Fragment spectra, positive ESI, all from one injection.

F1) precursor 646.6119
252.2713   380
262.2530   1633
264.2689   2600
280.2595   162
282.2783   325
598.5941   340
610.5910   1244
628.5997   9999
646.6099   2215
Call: Ion C42H80NO3+, likely [M+H]+ of C42H79NO3; structure open. Class: Sphingolipids. Elutes at 453 s.
Peak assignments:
  262.2530: C18H32N+
  264.2689: C18H34N+
  610.5910: C42H76NO+ loss of 2 H2O
  628.5997: C42H78NO2+ loss of H2O
  646.6099: C42H80NO3+ precursor

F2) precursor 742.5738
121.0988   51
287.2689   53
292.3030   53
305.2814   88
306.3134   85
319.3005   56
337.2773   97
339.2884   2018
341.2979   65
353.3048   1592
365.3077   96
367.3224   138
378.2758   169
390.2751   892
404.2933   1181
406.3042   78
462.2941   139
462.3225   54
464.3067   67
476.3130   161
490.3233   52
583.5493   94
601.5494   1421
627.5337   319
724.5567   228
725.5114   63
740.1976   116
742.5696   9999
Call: Ion C42H81NO7P+, likely [M+H]+ of C42H80NO7P; structure open. Elutes at 453 s.
Peak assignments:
  339.2884: C21H39O3+
  353.3048: C22H41O3+
  367.3224: C23H43O3+
  378.2758: C19H41NO4P+
  390.2751: C20H41NO4P+
  476.3130: C24H47NO6P+
  627.5337: C41H71O4+ loss of CH10NO3P
  742.5696: C42H81NO7P+ precursor

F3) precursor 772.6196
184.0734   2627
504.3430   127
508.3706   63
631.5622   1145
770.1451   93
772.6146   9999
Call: [M+H]+ of PC O-36:2, C44H86NO7P (rule-based lipid annotation). Elutes at 453 s.
Peak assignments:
  184.0734: C5H15NO4P+
  504.3430: C26H51NO6P+
  631.5622: C41H75O4+ loss of C3H12NO3P
  772.6146: C44H87NO7P+ precursor

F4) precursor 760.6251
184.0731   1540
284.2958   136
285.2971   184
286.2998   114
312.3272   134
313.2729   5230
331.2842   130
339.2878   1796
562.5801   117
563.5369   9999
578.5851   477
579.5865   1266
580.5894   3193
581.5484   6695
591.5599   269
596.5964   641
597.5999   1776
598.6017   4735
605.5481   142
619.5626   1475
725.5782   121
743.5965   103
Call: Not annotated. Elutes at 455 s.

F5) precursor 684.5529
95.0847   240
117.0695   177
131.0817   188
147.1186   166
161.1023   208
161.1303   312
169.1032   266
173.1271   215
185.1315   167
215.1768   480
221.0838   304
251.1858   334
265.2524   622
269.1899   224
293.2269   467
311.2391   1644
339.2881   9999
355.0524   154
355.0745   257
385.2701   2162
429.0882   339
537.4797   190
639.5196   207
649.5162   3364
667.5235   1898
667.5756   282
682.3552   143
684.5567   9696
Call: Fragments are those of a diacylglycerol. Mass fits DG 18:1_22:6, C43H70O5, as [M+NH4]+. Elutes at 458 s.
Peak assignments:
  265.2524: C18H33O+
  293.2269: C22H29+
  311.2391: C22H31O+
  339.2881: C21H39O3+
  649.5162: C43H69O4+ loss of H2O + NH3
  684.5567: C43H74NO5+ precursor

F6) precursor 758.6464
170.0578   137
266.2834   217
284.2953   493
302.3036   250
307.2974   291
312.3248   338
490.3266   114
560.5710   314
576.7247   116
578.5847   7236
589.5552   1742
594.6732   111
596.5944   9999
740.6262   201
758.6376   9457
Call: Not annotated. Elutes at 458 s.

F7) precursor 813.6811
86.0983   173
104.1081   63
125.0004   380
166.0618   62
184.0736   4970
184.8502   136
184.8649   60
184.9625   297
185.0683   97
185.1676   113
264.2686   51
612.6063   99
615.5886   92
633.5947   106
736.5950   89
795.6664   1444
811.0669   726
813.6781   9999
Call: Lipid: SM 42:2;O2 (C47H93N2O6P, [M+H]+). Elutes at 459 s.
Peak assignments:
  125.0004: C2H6O4P+
  184.0736: C5H15NO4P+
  813.6781: C47H94N2O6P+ precursor

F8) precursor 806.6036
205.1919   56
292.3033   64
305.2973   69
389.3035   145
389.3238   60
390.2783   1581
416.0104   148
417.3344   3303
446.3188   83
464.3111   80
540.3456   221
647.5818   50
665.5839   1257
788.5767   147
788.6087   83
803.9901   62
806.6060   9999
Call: Ion C47H85NO7P+, likely [M+H]+ of C47H84NO7P; structure open. Elutes at 461 s.
Peak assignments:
  389.3035: C25H41O3+
  417.3344: C27H45O3+
  540.3456: C29H51NO6P+
  806.6060: C47H85NO7P+ precursor

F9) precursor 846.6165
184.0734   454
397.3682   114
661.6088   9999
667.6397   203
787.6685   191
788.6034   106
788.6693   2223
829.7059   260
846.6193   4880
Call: Lipid: PS 40:1 (C46H88NO10P, [M+H]+). Elutes at 461 s.

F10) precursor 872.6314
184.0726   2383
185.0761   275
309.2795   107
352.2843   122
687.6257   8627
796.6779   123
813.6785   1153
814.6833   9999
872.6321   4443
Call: Level 3: PS 42:2 | C48H90NO10P | [M+H]+. Elutes at 462 s.
Peak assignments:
  687.6257: C45H83O4+ loss of C3H8NO6P
  872.6321: C48H91NO10P+ precursor

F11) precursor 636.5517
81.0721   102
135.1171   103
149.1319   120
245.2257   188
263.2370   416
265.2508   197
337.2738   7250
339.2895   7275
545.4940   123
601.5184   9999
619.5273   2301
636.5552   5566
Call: Lipid: DG 18:1_18:2 (C39H70O5, [M+NH4]+). Elutes at 462 s.
Peak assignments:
  263.2370: C18H31O+
  337.2738: C21H37O3+
  339.2895: C21H39O3+
  601.5184: C39H69O4+ loss of H2O + NH3
  619.5273: C39H71O5+ loss of NH3
  636.5552: C39H74NO5+ precursor

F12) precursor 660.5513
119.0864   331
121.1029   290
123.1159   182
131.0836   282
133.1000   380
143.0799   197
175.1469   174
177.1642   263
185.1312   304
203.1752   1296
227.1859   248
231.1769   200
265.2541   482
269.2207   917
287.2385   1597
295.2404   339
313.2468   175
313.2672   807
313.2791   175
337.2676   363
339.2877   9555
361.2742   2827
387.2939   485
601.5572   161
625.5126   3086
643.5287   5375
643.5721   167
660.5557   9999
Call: Ion C41H74NO5+, likely [M+NH4]+ of C41H70O5; structure open. Class: Glycerolipids. Elutes at 462 s.
Peak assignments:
  265.2541: C18H33O+
  287.2385: C20H31O+
  339.2877: C21H39O3+
  361.2742: C23H37O3+
  643.5287: C41H71O5+ loss of NH3
  660.5557: C41H74NO5+ precursor

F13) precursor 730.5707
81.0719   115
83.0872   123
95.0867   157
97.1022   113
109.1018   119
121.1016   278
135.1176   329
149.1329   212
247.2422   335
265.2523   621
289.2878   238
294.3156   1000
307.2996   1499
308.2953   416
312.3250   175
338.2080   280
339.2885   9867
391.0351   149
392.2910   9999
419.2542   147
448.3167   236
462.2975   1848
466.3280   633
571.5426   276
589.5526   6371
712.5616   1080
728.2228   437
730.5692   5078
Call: Ion C41H81NO7P+, likely [M+H]+ of C41H80NO7P; structure open. Elutes at 463 s.
Peak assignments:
  265.2523: C18H33O+
  294.3156: C20H40N+
  307.2996: C21H39O+
  308.2953: C20H38NO+
  339.2885: C21H39O3+
  392.2910: C20H43NO4P+
  462.2975: C23H45NO6P+
  466.3280: C23H49NO6P+
  589.5526: C39H73O3+ loss of C2H8NO4P
  712.5616: C41H79NO6P+ loss of H2O
  730.5692: C41H81NO7P+ precursor

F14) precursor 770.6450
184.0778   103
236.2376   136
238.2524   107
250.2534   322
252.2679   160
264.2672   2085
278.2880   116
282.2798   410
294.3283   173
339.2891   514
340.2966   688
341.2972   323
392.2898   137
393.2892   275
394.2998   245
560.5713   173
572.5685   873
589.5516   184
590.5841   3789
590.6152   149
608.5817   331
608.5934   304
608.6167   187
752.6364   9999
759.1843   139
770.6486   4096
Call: Ion C45H88NO8+, likely [M+H]+ of C45H87NO8; structure open. Elutes at 463 s.
Peak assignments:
  264.2672: C18H34N+
  282.2798: C18H36NO+
  339.2891: C21H39O3+
  590.5841: C39H76NO2+ loss of C6H12O6
  752.6364: C45H86NO7+ loss of H2O
  770.6486: C45H88NO8+ precursor

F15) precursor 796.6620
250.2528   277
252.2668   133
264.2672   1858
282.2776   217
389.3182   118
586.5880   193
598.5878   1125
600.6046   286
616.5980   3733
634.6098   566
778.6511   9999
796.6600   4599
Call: Ion C47H90NO8+, likely [M+H]+ of C47H89NO8; structure open. Elutes at 464 s.
Peak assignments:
  264.2672: C18H34N+
  616.5980: C45H76+•
  634.6098: C41H80NO3+ loss of C6H10O5
  778.6511: C47H88NO7+ loss of H2O
  796.6600: C47H90NO8+ precursor

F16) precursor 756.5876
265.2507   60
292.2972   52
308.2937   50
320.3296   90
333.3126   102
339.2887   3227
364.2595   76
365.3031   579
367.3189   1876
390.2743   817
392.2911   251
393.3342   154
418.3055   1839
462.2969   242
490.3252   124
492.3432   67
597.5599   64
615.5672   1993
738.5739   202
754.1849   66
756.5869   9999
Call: Ion C43H83NO7P+, likely [M+H]+ of C43H82NO7P; structure open. Class: Glycerophospholipids. Elutes at 468 s.
Peak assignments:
  339.2887: C21H39O3+
  365.3031: C23H41O3+
  367.3189: C23H43O3+
  390.2743: C20H41NO4P+
  392.2911: C20H43NO4P+
  393.3342: C25H45O3+
  418.3055: C22H45NO4P+
  462.2969: C23H45NO6P+
  615.5672: C41H75O3+ loss of C2H8NO4P
  756.5869: C43H83NO7P+ precursor

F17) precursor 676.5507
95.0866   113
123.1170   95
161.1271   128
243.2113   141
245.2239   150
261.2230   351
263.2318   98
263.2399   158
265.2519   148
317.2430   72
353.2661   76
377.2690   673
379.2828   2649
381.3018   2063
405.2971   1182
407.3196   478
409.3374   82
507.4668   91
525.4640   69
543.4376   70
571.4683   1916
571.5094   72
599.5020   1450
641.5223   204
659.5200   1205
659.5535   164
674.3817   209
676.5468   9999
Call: Ion C41H74NO6+, likely [M+NH4]+ of C41H70O6; structure open. Elutes at 470 s.
Peak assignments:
  95.0866: C7H11+
  243.2113: C18H27+
  261.2230: C18H29O+
  265.2519: C18H33O+
  377.2690: C23H37O4+
  379.2828: C23H39O4+
  381.3018: C23H41O4+
  571.4683: C37H63O4+ loss of C4H11NO2
  599.5020: C39H67O4+ loss of C2H7NO2
  676.5468: C41H74NO6+ precursor

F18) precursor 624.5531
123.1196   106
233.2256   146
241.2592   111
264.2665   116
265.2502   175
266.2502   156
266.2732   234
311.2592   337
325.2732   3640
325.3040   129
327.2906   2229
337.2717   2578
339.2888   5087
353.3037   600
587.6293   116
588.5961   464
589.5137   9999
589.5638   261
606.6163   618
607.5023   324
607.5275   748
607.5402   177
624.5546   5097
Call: diacylglycerol; DG 35:2; C38H70O5; [M+NH4]+. Elutes at 473 s.
Peak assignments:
  325.2732: C20H37O3+
  327.2906: C20H39O3+
  337.2717: C21H37O3+
  339.2888: C21H39O3+
  353.3037: C22H41O3+
  607.5275: C38H71O5+ loss of NH3
  624.5546: C38H74NO5+ precursor

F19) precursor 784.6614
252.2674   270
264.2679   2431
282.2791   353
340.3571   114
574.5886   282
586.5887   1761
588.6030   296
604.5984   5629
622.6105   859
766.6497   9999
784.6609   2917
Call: Unknown. Elutes at 473 s.

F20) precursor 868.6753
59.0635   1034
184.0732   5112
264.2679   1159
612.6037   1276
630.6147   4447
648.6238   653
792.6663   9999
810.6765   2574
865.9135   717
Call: [M+H]+ of PC 42:3, C50H94NO8P (rule-based lipid annotation). Elutes at 474 s.
Peak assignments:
  184.0732: C5H15NO4P+
  264.2679: C18H34N+
  630.6147: C42H80NO2+

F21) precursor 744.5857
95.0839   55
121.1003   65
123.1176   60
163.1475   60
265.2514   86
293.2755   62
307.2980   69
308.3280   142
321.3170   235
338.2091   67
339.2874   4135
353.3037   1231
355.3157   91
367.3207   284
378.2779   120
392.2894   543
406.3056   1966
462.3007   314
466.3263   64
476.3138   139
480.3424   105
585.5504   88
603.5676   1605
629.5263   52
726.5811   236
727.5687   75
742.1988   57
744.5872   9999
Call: Ion C42H83NO7P+, likely [M+H]+ of C42H82NO7P; structure open. Class: Glycerophospholipids. Elutes at 475 s.
Peak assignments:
  321.3170: C22H41O+
  339.2874: C21H39O3+
  353.3037: C22H41O3+
  367.3207: C23H43O3+
  406.3056: C21H45NO4P+
  462.3007: C23H45NO6P+
  603.5676: C40H75O3+ loss of C2H8NO4P
  726.5811: C42H81NO6P+ loss of H2O
  744.5872: C42H83NO7P+ precursor

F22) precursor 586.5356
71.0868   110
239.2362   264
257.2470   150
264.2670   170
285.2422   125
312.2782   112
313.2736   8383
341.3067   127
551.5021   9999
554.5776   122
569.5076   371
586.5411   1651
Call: DG 16:0_16:0, C35H68O5, [M+NH4]+; diacylglycerol by its class-specific fragments. Elutes at 478 s.
Peak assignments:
  313.2736: C19H37O3+
  551.5021: C35H67O4+ loss of H2O + NH3
  586.5411: C35H72NO5+ precursor

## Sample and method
Sample origin: Mus musculus
Material: Sciatic Nerve
Method: positive ion mode
Health: control
Genotype: db/m control
Project: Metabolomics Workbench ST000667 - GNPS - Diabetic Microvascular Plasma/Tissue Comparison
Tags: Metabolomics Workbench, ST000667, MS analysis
